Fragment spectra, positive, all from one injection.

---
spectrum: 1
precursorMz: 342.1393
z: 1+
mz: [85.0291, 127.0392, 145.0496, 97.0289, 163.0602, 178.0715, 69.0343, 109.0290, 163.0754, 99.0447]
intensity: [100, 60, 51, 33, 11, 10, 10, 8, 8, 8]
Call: C12H24NO10+; most likely C12H20O10 as [M+NH4]+. No structure assigned. Estimated probability 0.95. Eluted at 208 s.
Structure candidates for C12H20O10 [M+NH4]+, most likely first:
bis-fructose 2',1:2,1'-dianhydride, OCC1OC2(COC3(CO2)OC(CO)C(O)C3O)C(O)C1O: 0.11
OCC1OC(O)C(O)C(O)C1OC1OC2COC(C2O)C1O: 0.10
OCC1OC2OCC3(OCC(O)C(O)C3O)OC2C(O)C1O: 0.10
OCC1OC2OC3C(OC(CO)C(O)C3O)OC2C(O)C1O: 0.10
OCC1OC2OCC3(OC(CO)C(O)C3O)OC2C(O)C1O: 0.09
something else: 0.50

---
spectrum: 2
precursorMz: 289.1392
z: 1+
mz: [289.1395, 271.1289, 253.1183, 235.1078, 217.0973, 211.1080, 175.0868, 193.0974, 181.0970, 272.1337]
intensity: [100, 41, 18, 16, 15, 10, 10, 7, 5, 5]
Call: C12H21N2O6+; most likely C12H20N2O6 as [M+H]+. No structure assigned. Class: Diazines. Estimated probability 0.98. Eluted at 210 s.
Structure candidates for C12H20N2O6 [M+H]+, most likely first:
4-[6-(2,3,4-trihydroxybutyl)pyrazin-2-yl]butane-1,2,3-triol, OCC(O)C(O)Cc1cncc(CC(O)C(O)CO)n1: 0.13
1-[5-(3,4-dihydroxybutyl)pyrazin-2-yl]butane-1,2,3,4-tetrol, OCC(O)CCc1cnc(C(O)C(O)C(O)CO)cn1: 0.09
4-[5-(2,3,4-trihydroxybutyl)pyrazin-2-yl]butane-1,2,3-triol, OCC(O)C(O)Cc1cnc(CC(O)C(O)CO)cn1 (in silico): 0.06
1-[5-(4,4-dihydroxybutyl)pyrazin-2-yl]butane-1,2,3,4-tetrol, OCC(O)C(O)C(O)c1cnc(CCCC(O)O)cn1: 0.03
something else: 0.69

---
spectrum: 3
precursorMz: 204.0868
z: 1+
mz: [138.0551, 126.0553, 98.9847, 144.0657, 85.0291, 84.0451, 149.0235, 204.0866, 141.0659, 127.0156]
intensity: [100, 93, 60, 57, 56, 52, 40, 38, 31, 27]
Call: The ion is C8H14NO5+. Estimated probability 1.00. Eluted at 211 s.
Structure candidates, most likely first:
N-Acetyl-D-Mannosamine, CC(=O)NC(C=O)C(O)C(O)C(O)CO as [M+H-H2O]+: 0.10
CC1=NC2C(O1)OC(CO)C(O)C2O as [M+H]+: 0.07
N-acetylglucosamine, CC(=O)NC1C(O)OC(CO)C(O)C1O as [M+H-H2O]+: 0.06
C=C(O)NC1C(O)OC(CO)C(O)C1O as [M+H-H2O]+: 0.03
something else: 0.74

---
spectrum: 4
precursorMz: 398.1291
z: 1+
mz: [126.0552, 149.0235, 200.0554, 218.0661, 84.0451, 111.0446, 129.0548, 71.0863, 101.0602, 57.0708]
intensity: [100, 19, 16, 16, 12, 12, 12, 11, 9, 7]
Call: Ion formula probably C14H24NO12+. Estimated probability 0.76. Eluted at 217 s.

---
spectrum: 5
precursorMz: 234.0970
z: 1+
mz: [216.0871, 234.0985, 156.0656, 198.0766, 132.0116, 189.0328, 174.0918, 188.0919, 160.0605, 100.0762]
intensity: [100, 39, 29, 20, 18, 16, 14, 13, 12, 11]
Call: C9H16NO6+; most likely C9H15NO6 as [M+H]+. No structure assigned. Estimated probability 0.80. Eluted at 205 s.

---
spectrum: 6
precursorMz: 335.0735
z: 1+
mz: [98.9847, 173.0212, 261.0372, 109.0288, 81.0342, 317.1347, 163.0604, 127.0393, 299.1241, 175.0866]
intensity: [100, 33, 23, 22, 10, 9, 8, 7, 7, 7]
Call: C9H20O11P+; most likely C9H19O11P as [M+H]+. No structure assigned. Class: Glycerophospholipids. Estimated probability 0.95. Eluted at 208 s.
Structure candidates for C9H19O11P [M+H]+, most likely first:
Glycerylphosphoinositol, O=P(O)(OCC(O)CO)OC1C(O)C(O)C(O)C(O)C1O: 0.21
O=P(O)(OCC(O)CO)OC1OC(CO)C(O)C(O)C1O: 0.04
O=P(O)(OC(CO)CO)OC1C(O)C(O)C(O)C(O)C1O (in silico): 0.03
something else: 0.72

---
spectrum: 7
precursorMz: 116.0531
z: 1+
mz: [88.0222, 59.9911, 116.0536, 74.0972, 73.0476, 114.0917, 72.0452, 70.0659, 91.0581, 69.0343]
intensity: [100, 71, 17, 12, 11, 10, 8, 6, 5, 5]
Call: C5H10NS+; most likely C5H9NS as [M+H]+. No structure assigned. Estimated probability 0.91. Eluted at 207 s.
Structure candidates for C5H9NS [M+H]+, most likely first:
Butyl isothiocyanate, CCCCN=C=S: 0.29
butyl thiocyanate, CCCCSC#N: 0.07
2-isothiocyanatobutane, CCC(C)N=C=S: 0.05
something else: 0.59

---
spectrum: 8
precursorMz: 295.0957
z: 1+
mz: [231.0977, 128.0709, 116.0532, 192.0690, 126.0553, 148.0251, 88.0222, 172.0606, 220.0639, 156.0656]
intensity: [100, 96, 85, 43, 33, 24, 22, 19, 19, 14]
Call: C10H19N2O6S+; most likely C10H18N2O6S as [M+H]+. No structure assigned. Estimated probability 0.96. Eluted at 214 s.

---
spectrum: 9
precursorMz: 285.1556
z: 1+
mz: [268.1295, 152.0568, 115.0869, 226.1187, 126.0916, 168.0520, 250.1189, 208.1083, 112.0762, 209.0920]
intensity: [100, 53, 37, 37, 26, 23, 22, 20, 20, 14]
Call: The ion is C12H21N4O4+. Estimated probability 0.94. Eluted at 206 s.

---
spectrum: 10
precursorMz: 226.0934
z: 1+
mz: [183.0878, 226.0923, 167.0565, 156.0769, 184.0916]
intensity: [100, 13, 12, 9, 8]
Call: C8H12N5O3+; most likely C8H11N5O3 as [M+H]+. No structure assigned. Estimated probability 0.81. Eluted at 206 s.

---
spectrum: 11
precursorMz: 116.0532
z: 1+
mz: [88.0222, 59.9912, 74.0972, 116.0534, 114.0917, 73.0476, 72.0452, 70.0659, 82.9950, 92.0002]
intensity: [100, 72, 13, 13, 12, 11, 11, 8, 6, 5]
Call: C5H10NS+; most likely C5H9NS as [M+H]+. No structure assigned. Estimated probability 0.91. Eluted at 219 s.
Structure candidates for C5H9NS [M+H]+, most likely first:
Butyl isothiocyanate, CCCCN=C=S: 0.29
butyl thiocyanate, CCCCSC#N: 0.07
2-isothiocyanatobutane, CCC(C)N=C=S: 0.05
something else: 0.59

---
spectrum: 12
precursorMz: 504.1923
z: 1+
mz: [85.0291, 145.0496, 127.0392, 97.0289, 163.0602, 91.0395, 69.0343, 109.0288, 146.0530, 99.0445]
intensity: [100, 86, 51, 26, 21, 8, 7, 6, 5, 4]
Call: C18H34NO15+; most likely C18H30O15 as [M+NH4]+. No structure assigned. Estimated probability 0.98. Eluted at 221 s.

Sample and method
Species: Streptomyces nojiriensis
Mass spectrometer: Q Exactive HF
Genome: CP071139
Genotype: wild type
Strain: JCM 3382
Material: culture extract
Study: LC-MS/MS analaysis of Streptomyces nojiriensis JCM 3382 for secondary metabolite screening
